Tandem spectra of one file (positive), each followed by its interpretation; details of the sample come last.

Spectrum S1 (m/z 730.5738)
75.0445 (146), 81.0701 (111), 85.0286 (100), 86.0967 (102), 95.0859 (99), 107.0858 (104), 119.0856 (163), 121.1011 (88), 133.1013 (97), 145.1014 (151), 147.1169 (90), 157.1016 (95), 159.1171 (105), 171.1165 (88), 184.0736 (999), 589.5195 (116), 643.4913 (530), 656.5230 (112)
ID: Level 4: C41H81NO7P+. RT 444 s.
Peaks:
  75.0445 = C3H7O2+
  81.0701 = C6H9+
  85.0286 = C4H5O2+
  86.0967 = C5H12N+
  95.0859 = C7H11+
  107.0858 = C8H11+
  119.0856 = C9H11+
  121.1011 = C9H13+
  133.1013 = C10H13+
  145.1014 = C11H13+
  147.1169 = C11H15+
  157.1016 = C12H13+
  159.1171 = C12H15+
  171.1165 = C13H15+
  184.0736 = C5H15NO4P+
  589.5195 = C38H69O4+

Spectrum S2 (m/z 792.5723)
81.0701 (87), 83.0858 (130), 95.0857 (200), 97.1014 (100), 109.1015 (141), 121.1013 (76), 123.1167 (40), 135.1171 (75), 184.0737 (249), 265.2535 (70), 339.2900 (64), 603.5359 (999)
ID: Ion formula C42H83NO10P+; adduct and structure open. Likely class: Glycerophospholipids. RT 449 s.
Peaks:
  81.0701 = C6H9+
  83.0858 = C6H11+
  95.0857 = C7H11+
  97.1014 = C7H13+
  109.1015 = C8H13+
  121.1013 = C9H13+
  123.1167 = C9H15+
  135.1171 = C10H15+
  184.0737 = C5H15NO4P+
  265.2535 = C18H33O+
  339.2900 = C21H39O3+
  603.5359 = C39H71O4+

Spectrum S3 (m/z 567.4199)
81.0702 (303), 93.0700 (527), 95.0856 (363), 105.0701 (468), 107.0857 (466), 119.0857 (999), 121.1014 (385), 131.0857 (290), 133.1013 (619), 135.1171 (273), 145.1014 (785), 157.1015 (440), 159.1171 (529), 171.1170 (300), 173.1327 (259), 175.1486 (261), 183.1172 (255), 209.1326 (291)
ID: Ion formula C40H55O2+; adduct and structure open. Likely class: Prenol lipids. RT 453 s.
Peaks:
  81.0702 = C6H9+
  93.0700 = C7H9+
  95.0856 = C7H11+
  105.0701 = C8H9+
  107.0857 = C8H11+
  119.0857 = C9H11+
  121.1014 = C9H13+
  131.0857 = C10H11+
  133.1013 = C10H13+
  135.1171 = C10H15+
  145.1014 = C11H13+
  157.1015 = C12H13+
  159.1171 = C12H15+
  171.1170 = C13H15+
  173.1327 = C13H17+
  175.1486 = C13H19+
  183.1172 = C14H15+
  209.1326 = C16H17+

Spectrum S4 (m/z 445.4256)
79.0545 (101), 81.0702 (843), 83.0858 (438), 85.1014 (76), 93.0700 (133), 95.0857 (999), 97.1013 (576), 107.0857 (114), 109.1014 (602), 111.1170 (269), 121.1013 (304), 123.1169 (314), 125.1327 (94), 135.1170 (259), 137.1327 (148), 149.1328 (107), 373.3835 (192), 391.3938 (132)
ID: Likely formula C27H56O4 ([M+H]+, ion C27H57O4+). Likely class: Fatty Acyls. RT 455 s.
Peaks:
  79.0545 = C6H7+
  81.0702 = C6H9+
  83.0858 = C6H11+
  85.1014 = C6H13+
  93.0700 = C7H9+
  95.0857 = C7H11+
  97.1013 = C7H13+
  107.0857 = C8H11+
  109.1014 = C8H13+
  111.1170 = C8H15+
  121.1013 = C9H13+
  123.1169 = C9H15+
  125.1327 = C9H17+
  135.1170 = C10H15+
  137.1327 = C10H17+
  149.1328 = C11H17+
  373.3835 = C27H49+ loss of H8O4
  391.3938 = C27H51O+ loss of 3 H2O

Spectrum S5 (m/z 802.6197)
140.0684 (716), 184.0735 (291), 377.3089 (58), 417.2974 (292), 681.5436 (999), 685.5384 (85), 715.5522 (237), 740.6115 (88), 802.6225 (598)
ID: Not annotated. RT 455 s.

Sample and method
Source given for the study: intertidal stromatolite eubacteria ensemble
MS platform: Q Exactive
Preparation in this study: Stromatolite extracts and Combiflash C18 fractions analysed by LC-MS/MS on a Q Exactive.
Setting: intertidal pool
Flag: 10
Material: stromatolite
Data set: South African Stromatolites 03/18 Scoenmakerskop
